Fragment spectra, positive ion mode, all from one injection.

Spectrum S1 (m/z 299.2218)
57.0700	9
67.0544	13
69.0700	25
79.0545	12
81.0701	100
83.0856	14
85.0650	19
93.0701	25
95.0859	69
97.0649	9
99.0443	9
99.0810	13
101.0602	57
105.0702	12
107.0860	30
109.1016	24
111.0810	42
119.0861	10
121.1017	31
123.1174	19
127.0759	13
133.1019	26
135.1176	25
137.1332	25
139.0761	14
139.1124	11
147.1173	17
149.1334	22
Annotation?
Ion formula C17H31O4+; adduct and structure open. Estimated probability 1.00. RT 466 s.
Assigned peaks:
147.1173: C11H15+
139.1124: C9H15O+
139.0761: C8H11O2+
137.1332: C10H17+
135.1176: C10H15+
133.1019: C10H13+
127.0759: C7H11O2+
123.1174: C9H15+
121.1017: C9H13+
119.0861: C9H11+
111.0810: C7H11O+
109.1016: C8H13+
107.0860: C8H11+
105.0702: C8H9+
101.0602: C5H9O2+
99.0810: C6H11O+
99.0443: C5H7O2+
97.0649: C6H9O+
95.0859: C7H11+
93.0701: C7H9+
85.0650: C5H9O+
83.0856: C6H11+
81.0701: C6H9+
79.0545: C6H7+
69.0700: C5H9+
67.0544: C5H7+
57.0700: C4H9+

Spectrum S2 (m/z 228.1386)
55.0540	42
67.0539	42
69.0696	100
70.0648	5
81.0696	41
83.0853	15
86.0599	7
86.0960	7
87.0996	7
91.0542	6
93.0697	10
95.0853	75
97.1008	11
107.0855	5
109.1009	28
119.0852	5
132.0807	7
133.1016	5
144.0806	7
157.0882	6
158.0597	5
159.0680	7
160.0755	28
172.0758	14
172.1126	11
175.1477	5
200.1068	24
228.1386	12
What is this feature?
Best ion formula, uncertain: C15H18NO+. Estimated probability 0.84. RT 473 s.
Assigned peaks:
228.1386: C15H18NO+ precursor
200.1068: C13H14NO+ (loss of C2H4)
172.1126: C12H14N+ (loss of C3H4O)
172.0758: C11H10NO+ (loss of C4H8)
160.0755: C10H10NO+ (loss of C5H8)
158.0597: C10H8NO+ (loss of C5H10)
144.0806: C10H10N+ (loss of C5H8O)
133.1016: C10H13+ (loss of C5H5NO)
132.0807: C9H10N+ (loss of C6H8O)
119.0852: C9H11+
109.1009: C8H13+
107.0855: C8H11+
97.1008: C7H13+
95.0853: C7H11+
93.0697: C7H9+
91.0542: C7H7+
86.0960: C5H12N+
86.0599: C4H8NO+
83.0853: C6H11+
81.0696: C6H9+
70.0648: C4H8N+
69.0696: C5H9+
67.0539: C5H7+
55.0540: C4H7+

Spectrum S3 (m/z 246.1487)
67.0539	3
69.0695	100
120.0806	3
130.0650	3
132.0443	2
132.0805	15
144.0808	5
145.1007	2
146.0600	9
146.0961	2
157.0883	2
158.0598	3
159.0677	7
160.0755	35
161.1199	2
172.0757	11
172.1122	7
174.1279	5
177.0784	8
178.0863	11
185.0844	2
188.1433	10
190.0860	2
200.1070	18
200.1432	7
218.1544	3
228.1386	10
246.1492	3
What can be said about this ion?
Ion formula C15H20NO2+; adduct and structure open. Estimated probability 1.00. RT 473 s.
Assigned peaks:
246.1492: C15H20NO2+ precursor
228.1386: C15H18NO+ (loss of H2O)
200.1432: C14H18N+ (loss of CH2O2)
200.1070: C13H14NO+ (loss of C2H6O)
188.1433: C13H18N+ (loss of C2H2O2)
178.0863: C10H12NO2+ (loss of C5H8)
174.1279: C12H16N+ (loss of C3H4O2)
172.1122: C12H14N+ (loss of C3H6O2)
172.0757: C11H10NO+ (loss of C4H10O)
160.0755: C10H10NO+ (loss of C5H10O)
146.0600: C9H8NO+
144.0808: C10H10N+
132.0805: C9H10N+
69.0695: C5H9+

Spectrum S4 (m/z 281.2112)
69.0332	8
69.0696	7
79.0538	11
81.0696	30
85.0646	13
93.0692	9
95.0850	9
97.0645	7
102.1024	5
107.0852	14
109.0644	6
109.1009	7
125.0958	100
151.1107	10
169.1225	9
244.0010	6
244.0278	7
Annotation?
Ion formula C17H29O3+; adduct and structure open. Estimated probability 0.99. RT 474 s.
Assigned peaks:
169.1225: C10H17O2+
151.1107: C10H15O+
125.0958: C8H13O+
109.1009: C8H13+
109.0644: C7H9O+
107.0852: C8H11+
97.0645: C6H9O+
95.0850: C7H11+
93.0692: C7H9+
85.0646: C5H9O+
81.0696: C6H9+
79.0538: C6H7+
69.0696: C5H9+
69.0332: C4H5O+

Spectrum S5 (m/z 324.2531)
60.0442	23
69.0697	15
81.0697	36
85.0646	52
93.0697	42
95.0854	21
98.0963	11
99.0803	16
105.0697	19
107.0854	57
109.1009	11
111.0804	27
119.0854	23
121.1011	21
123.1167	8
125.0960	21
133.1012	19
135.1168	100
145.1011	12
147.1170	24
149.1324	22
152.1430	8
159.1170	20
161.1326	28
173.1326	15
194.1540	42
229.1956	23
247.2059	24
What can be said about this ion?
Ion C19H34NO3+, likely [M+H]+ of C19H33NO3; structure open. Estimated probability 0.91. RT 490 s.
Assigned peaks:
247.2059: C17H27O+ (loss of C2H7NO2)
229.1956: C17H25+ (loss of C2H9NO3)
194.1540: C12H20NO+
173.1326: C13H17+
161.1326: C12H17+
159.1170: C12H15+
152.1430: C10H18N+
149.1324: C11H17+
147.1170: C11H15+
145.1011: C11H13+
135.1168: C10H15+
133.1012: C10H13+
125.0960: C8H13O+
123.1167: C9H15+
121.1011: C9H13+
119.0854: C9H11+
111.0804: C7H11O+
109.1009: C8H13+
107.0854: C8H11+
105.0697: C8H9+
99.0803: C6H11O+
98.0963: C6H12N+
95.0854: C7H11+
93.0697: C7H9+
85.0646: C5H9O+
81.0697: C6H9+
69.0697: C5H9+
60.0442: C2H6NO+

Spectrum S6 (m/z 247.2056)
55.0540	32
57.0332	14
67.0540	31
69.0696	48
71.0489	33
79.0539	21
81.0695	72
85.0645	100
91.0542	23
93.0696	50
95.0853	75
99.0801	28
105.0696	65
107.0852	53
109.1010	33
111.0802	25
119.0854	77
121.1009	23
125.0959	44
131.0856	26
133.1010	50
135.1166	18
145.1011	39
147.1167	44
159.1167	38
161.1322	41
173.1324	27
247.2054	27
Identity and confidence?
Ion formula C17H27O+; adduct and structure open. Estimated probability 1.00. RT 503 s.
Assigned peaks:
247.2054: C17H27O+ precursor
173.1324: C13H17+ (loss of C4H10O)
161.1322: C12H17+ (loss of C5H10O)
159.1167: C12H15+ (loss of C5H12O)
147.1167: C11H15+
145.1011: C11H13+
135.1166: C10H15+
133.1010: C10H13+
131.0856: C10H11+
125.0959: C8H13O+
121.1009: C9H13+
119.0854: C9H11+
111.0802: C7H11O+
109.1010: C8H13+
107.0852: C8H11+
105.0696: C8H9+
99.0801: C6H11O+
95.0853: C7H11+
93.0696: C7H9+
91.0542: C7H7+
85.0645: C5H9O+
81.0695: C6H9+
79.0539: C6H7+
71.0489: C4H7O+
69.0696: C5H9+
67.0540: C5H7+
57.0332: C3H5O+
55.0540: C4H7+

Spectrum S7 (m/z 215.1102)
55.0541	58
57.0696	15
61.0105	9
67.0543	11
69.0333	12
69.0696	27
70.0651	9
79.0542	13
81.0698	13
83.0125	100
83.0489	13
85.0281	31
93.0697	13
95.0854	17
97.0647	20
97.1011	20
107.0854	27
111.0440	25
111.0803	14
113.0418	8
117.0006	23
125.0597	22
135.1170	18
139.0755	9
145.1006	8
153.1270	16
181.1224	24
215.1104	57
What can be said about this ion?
Ion C11H19O2S+, likely [M+H]+ of C11H18O2S; structure open. Estimated probability 0.98. RT 527 s.
Assigned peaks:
215.1104: C11H19O2S+ precursor
181.1224: C11H17O2+ (loss of H2S)
153.1270: C10H17O+ (loss of CH2OS)
145.1006: C11H13+ (loss of H6O2S)
139.0755: C8H11O2+ (loss of C3H8S)
135.1170: C10H15+ (loss of CH4O2S)
125.0597: C7H9O2+ (loss of C4H10S)
117.0006: C4H5O2S+ (loss of C7H14)
113.0418: C6H9S+
111.0803: C7H11O+
111.0440: C6H7O2+
107.0854: C8H11+
97.1011: C7H13+
97.0647: C6H9O+
95.0854: C7H11+
93.0697: C7H9+
85.0281: C4H5O2+
83.0489: C5H7O+
83.0125: C4H3O2+
81.0698: C6H9+
79.0542: C6H7+
69.0696: C5H9+
69.0333: C4H5O+
67.0543: C5H7+
61.0105: C2H5S+
57.0696: C4H9+
55.0541: C4H7+

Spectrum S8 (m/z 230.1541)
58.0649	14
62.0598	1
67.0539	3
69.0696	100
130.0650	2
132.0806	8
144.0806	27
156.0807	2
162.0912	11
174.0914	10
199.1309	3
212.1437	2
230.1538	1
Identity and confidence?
Ion C15H20NO+, likely [M+H]+ of C15H19NO; structure open. Class: Indoles and derivatives. Estimated probability 0.97. RT 532 s.
Assigned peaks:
230.1538: C15H20NO+ precursor
174.0914: C11H12NO+ (loss of C4H8)
162.0912: C10H12NO+ (loss of C5H8)
144.0806: C10H10N+ (loss of C5H10O)
132.0806: C9H10N+ (loss of C6H10O)
69.0696: C5H9+
58.0649: C3H8N+
Possible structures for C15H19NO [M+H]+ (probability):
6-prenyltryptophol, CC(C)=CCc1ccc2c(CCO)c[nH]c2c1 10%
5-Prenyltryptophol, CC(C)=CCc1ccc2[nH]cc(CCO)c2c1 9%
other 81%

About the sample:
Organism or sample type: Amycolatopsis japonicum
Acquired on: Orbitrap ID-X
Preparation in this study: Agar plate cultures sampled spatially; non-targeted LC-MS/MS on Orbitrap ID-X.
Sample: setting: agar plate
Dataset: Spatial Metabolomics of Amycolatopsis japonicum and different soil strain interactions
